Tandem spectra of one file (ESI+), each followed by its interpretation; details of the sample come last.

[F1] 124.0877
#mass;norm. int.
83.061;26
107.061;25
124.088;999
Ion formula C6H10N3+; adduct and structure open. Eluted at 442 s.
Assigned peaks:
  124.088 = precursor
  107.061 = C6H7N2+ loss of NH3
  83.061 = C4H7N2+ loss of C2H3N

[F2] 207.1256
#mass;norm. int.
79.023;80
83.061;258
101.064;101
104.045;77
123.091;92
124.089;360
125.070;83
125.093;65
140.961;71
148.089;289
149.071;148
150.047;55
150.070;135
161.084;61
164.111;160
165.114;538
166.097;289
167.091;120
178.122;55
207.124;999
Ion formula C10H15N4O+; adduct and structure open. Eluted at 570 s.
Assigned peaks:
  207.124 = precursor
  166.097 = C8H12N3O+ loss of C2H3N
  165.114 = C8H13N4+ loss of C2H2O
  149.071 = C8H9N2O+ loss of C2H6N2
  125.070 = C6H9N2O+ loss of C4H6N2
  123.091 = C7H11N2+ loss of C3H4N2O
  83.061 = C4H7N2+

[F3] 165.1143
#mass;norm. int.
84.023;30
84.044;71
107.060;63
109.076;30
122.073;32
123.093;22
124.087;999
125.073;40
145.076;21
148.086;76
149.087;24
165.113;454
Ion formula C8H13N4+; adduct and structure open. Eluted at 588 s.
Assigned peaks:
  165.113 = precursor
  148.086 = C8H10N3+ loss of NH3
  124.087 = C6H10N3+ loss of C2H3N
  107.060 = C6H7N2+ loss of C2H6N2

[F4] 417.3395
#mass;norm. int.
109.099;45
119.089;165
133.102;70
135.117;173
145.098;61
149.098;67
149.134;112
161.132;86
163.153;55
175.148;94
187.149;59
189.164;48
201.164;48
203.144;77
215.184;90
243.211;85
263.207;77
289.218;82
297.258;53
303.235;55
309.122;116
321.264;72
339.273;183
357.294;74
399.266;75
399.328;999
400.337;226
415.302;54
Ion formula C27H45O3+; adduct and structure open. Eluted at 406 s.
Assigned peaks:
  399.328 = C27H43O2+ loss of H2O
  297.258 = C22H33+
  289.218 = C19H29O2+
  243.211 = C18H27+
  203.144 = C14H19O+
  201.164 = C15H21+
  189.164 = C14H21+
  187.149 = C14H19+
  175.148 = C13H19+
  161.132 = C12H17+
  135.117 = C10H15+
  133.102 = C10H13+
Possible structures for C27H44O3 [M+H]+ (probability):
  Tacalcitol, C=C1C(=CC=C2CCCC3(C)C2CCC3C(C)CCC(O)C(C)C)CC(O)CC1O 10%
  3-hydroxy-5-cholestenoic acid, CC(CCCC(C)C1CCC2C3CC=C4CC(O)CCC4(C)C3CCC12C)C(=O)O 7%
  other 83%

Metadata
Sample origin: Homo sapiens
Mass spectrometer: impact
Preparation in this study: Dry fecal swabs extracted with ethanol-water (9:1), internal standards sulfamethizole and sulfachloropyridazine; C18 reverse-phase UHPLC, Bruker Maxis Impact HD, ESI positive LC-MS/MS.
Sample metadata: clinical group: healthy; extract: ethanol-water (9:1); material: feces; method: C18 reverse phase, ESI positive, Maxis Impact HD; time: day 12
Project: Malawi Legume Study
